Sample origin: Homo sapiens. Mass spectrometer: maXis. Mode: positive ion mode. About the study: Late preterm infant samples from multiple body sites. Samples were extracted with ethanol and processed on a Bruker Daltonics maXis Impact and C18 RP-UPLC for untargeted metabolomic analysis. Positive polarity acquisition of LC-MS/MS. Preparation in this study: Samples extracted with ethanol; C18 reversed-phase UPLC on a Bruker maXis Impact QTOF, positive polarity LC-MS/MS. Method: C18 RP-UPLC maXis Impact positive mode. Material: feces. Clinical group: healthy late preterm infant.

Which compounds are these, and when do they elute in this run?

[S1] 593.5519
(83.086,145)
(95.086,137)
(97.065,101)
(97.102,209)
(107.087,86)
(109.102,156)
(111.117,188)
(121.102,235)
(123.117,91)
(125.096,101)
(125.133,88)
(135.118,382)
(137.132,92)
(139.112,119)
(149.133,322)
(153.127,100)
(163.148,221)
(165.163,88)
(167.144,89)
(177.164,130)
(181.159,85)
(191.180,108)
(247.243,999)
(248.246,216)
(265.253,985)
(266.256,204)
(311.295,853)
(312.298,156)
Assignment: The ion is C38H73O4+. RT = 10.4 min.
Annotated peaks: 311.295 C20H39O2+; 265.253 C18H33O+; 247.243 C18H31+; 191.180 C14H23+; 181.159 C12H21O+; 177.164 C13H21+; 167.144 C11H19O+; 165.163 C12H21+; 163.148 C12H19+; 153.127 C10H17O+; 149.133 C11H17+; 139.112 C9H15O+; 137.132 C10H17+; 135.118 C10H15+; 125.133 C9H17+; 125.096 C8H13O+; 123.117 C9H15+; 121.102 C9H13+; 111.117 C8H15+; 109.102 C8H13+; 107.087 C8H11+; 97.102 C7H13+; 97.065 C6H9O+; 95.086 C7H11+; 83.086 C6H11+

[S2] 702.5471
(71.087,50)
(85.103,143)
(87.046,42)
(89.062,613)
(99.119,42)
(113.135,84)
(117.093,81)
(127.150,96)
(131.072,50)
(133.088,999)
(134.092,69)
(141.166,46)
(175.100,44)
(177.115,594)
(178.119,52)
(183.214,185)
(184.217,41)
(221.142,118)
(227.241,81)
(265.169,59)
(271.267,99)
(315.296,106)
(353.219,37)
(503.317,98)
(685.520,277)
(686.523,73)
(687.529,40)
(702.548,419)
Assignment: The ion is C35H76NO12+. Likely class: Organooxygen compounds. RT = 7.4 min.
Annotated peaks: 271.267 C17H35O2+; 141.166 C10H21+; 131.072 C6H11O3+; 127.150 C9H19+; 117.093 C6H13O2+; 99.119 C7H15+; 89.062 C4H9O2+; 87.046 C4H7O2+; 71.087 C5H11+

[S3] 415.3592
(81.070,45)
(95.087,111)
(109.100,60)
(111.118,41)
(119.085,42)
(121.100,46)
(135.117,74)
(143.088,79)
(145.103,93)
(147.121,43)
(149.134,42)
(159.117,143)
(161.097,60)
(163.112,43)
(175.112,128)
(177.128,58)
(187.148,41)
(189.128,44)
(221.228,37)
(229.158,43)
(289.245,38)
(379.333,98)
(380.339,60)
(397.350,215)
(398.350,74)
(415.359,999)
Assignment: The ion is C28H47O2+. RT = 9.2 min.
Annotated peaks: 415.359 C28H47O2+ precursor; 397.350 C28H45O+; 379.333 C28H43+; 229.158 C16H21O+; 221.228 C16H29+; 189.128 C13H17O+; 187.148 C14H19+; 177.128 C12H17O+; 175.112 C12H15O+; 163.112 C11H15O+; 161.097 C11H13O+; 159.117 C12H15+; 149.134 C11H17+; 145.103 C11H13+; 135.117 C10H15+; 121.100 C9H13+; 119.085 C9H11+; 111.118 C8H15+; 109.100 C8H13+; 95.087 C7H11+; 81.070 C6H9+

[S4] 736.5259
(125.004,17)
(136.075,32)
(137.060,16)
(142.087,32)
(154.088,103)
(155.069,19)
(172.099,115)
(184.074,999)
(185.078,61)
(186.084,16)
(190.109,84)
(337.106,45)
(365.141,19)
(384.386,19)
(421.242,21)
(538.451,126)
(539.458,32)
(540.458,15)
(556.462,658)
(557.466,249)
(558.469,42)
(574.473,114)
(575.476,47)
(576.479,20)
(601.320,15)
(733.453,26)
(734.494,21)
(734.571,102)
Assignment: Level 3: PC O-34:6 | C42H74NO7P | [M+H]+. RT = 8.3 min.
Annotated peaks: 190.109 C8H16NO4+; 172.099 C8H14NO3+; 154.088 C8H12NO2+

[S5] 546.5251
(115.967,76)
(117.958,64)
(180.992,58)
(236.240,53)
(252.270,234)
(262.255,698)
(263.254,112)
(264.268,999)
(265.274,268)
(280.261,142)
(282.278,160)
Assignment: Cer 36:2;O2, C36H69NO3, [M+H-H2O]+; ceramide by its class-specific fragments. Sum composition; the individual chains are not resolved. RT = 10.9 min.
Annotated peaks: 282.278 C18H36NO+; 280.261 C18H34NO+; 264.268 C18H34N+; 262.255 C18H32N+; 252.270 C17H34N+; 236.240 C16H30N+

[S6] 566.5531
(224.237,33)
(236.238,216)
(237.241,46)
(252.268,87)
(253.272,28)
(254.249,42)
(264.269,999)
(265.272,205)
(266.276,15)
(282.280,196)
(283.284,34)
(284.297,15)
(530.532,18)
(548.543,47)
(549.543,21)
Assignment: Lipid: Cer 18:1;O2/18:0 (C36H71NO3, [M+H]+). RT = 11.5 min.
Annotated peaks: 548.543 C36H70NO2+; 282.280 C18H36NO+; 264.269 C18H34N+; 254.249 C16H32NO+; 252.268 C17H34N+; 236.238 C16H30N+

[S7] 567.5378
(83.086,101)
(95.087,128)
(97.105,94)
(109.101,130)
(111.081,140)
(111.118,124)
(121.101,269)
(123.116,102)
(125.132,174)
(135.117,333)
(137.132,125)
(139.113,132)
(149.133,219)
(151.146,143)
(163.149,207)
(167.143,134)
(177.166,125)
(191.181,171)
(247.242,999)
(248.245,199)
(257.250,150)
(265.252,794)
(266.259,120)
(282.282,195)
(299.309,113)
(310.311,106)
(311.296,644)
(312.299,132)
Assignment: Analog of DG 34:1; mass difference -27.9949, -CO. Ion C36H71O4+, neutral C36H70O4. The link is tentative. RT = 10.4 min.
Annotated peaks: 311.296 C20H39O2+; 265.252 C18H33O+; 257.250 C16H33O2+; 247.242 C18H31+; 191.181 C14H23+; 167.143 C11H19O+; 163.149 C12H19+; 149.133 C11H17+; 139.113 C9H15O+; 137.132 C10H17+; 135.117 C10H15+; 125.132 C9H17+; 123.116 C9H15+; 121.101 C9H13+; 111.118 C8H15+; 111.081 C7H11O+; 109.101 C8H13+; 95.087 C7H11+; 83.086 C6H11+

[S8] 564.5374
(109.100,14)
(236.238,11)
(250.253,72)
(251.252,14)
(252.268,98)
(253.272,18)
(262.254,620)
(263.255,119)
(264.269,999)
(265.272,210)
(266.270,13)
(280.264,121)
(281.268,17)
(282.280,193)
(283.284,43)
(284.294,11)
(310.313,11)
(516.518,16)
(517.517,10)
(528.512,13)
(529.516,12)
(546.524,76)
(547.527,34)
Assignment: ceramide; Cer 36:2;O2; C36H69NO3; [M+H]+. RT = 10.9 min.
Annotated peaks: 546.524 C36H68NO2+; 282.280 C18H36NO+; 280.264 C18H34NO+; 264.269 C18H34N+; 262.254 C18H32N+; 252.268 C17H34N+; 250.253 C17H32N+

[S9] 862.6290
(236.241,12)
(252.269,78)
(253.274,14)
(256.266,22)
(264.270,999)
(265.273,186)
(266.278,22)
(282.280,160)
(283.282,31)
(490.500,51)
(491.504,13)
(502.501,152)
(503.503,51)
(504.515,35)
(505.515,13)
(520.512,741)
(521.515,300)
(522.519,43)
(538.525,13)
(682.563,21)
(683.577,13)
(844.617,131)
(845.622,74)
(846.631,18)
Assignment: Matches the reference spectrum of Hex2Cer 18:1;O2/16:0: C46H87NO13, ion [M+H]+. Double-bond positions are not determined. RT = 9.6 min.
Annotated peaks: 844.617 C46H86NO12+; 682.563 C40H76NO7+; 538.525 C34H68NO3+; 520.512 C34H66NO2+; 504.515 C34H66NO+; 502.501 C34H64NO+; 490.500 C33H64NO+; 282.280 C18H36NO+; 264.270 C18H34N+; 256.266 C16H34NO+; 252.269 C17H34N+

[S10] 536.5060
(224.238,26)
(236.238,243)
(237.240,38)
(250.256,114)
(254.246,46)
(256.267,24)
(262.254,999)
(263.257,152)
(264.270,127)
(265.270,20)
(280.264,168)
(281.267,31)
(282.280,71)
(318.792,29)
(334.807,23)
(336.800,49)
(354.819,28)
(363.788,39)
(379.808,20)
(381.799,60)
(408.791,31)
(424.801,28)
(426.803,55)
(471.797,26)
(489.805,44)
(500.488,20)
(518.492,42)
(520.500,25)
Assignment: Ion C34H66NO3+, likely [M+H]+ of C34H65NO3; structure open. Likely class: Sphingolipids. RT = 10.4 min.
Annotated peaks: 518.492 C34H64NO2+; 282.280 C18H36NO+; 280.264 C18H34NO+; 264.270 C18H34N+; 262.254 C18H32N+; 254.246 C16H32NO+; 250.256 C17H32N+; 236.238 C16H30N+

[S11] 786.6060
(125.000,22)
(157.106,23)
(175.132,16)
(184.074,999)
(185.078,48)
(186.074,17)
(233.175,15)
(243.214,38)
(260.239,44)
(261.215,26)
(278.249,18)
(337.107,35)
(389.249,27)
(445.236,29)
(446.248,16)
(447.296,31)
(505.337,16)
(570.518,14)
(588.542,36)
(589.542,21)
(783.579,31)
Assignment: phosphatidylcholine; PC 36:2; C44H84NO8P; [M+H]+. RT = 9.6 min.
Annotated peaks: 260.239 C18H30N+

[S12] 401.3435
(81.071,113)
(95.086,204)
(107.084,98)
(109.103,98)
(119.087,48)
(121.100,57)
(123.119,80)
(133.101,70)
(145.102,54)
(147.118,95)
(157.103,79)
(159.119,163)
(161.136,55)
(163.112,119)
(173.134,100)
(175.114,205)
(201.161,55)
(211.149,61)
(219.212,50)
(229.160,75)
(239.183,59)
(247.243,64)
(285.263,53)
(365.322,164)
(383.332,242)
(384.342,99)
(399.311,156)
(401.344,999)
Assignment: The ion is C27H45O2+. RT = 8.9 min.
Ranked candidates for C27H44O2 [M+H]+: 0.21 alfacalcidol, C=C1C(=CC=C2CCCC3(C)C2CCC3C(C)CCCC(C)C)CC(O)CC1O; 0.12 7-Oxocholesterol, CC(C)CCCC(C)C1CCC2C3C(=O)C=C4CC(O)CCC4(C)C3CCC12C; 0.04 cholesta-5,7-dien-3beta,25-diol, CC(CCCC(C)(C)O)C1CCC2C3=CC=C4CC(O)CCC4(C)C3CCC21C; 0.63 not listed
Annotated peaks: 401.344 C27H45O2+ precursor; 383.332 C27H43O+; 365.322 C27H41+; 247.243 C18H31+; 229.160 C16H21O+; 219.212 C16H27+; 211.149 C16H19+; 175.114 C12H15O+; 173.134 C13H17+; 163.112 C11H15O+; 159.119 C12H15+; 157.103 C12H13+; 147.118 C11H15+; 145.102 C11H13+; 133.101 C10H13+; 121.100 C9H13+; 119.087 C9H11+; 107.084 C8H11+; 95.086 C7H11+; 81.071 C6H9+

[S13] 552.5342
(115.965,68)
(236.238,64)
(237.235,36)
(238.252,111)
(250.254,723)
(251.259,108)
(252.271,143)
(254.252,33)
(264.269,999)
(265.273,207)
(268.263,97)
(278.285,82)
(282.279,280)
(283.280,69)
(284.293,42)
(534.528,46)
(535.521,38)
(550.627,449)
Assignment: Level 3: Cer 35:1;O2 | C35H69NO3 | [M+H]+. RT = 11.2 min.
Annotated peaks: 534.528 C35H68NO2+; 284.293 C18H38NO+; 282.279 C18H36NO+; 278.285 C19H36N+; 268.263 C17H34NO+; 264.269 C18H34N+; 252.271 C17H34N+; 250.254 C17H32N+; 238.252 C16H32N+; 236.238 C16H30N+

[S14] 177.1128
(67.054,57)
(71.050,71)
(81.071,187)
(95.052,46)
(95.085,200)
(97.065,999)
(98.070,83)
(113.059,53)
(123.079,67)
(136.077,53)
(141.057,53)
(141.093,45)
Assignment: Ion C8H17O4+, likely [M+H]+ of C8H16O4; structure open. RT = 0.7 min.
Ranked candidates for C8H16O4 [M+H]+: 0.14 CC(O)C1(O)CCC(O)OC1C (in silico); 0.10 2,4,6-trimethyloxane-3,4,5-triol, CC1OC(C)C(O)C(C)(O)C1O; 0.76 not listed
Annotated peaks: 141.093 C8H13O2+; 113.059 C6H9O2+; 97.065 C6H9O+; 95.085 C7H11+; 81.071 C6H9+; 71.050 C4H7O+; 67.054 C5H7+
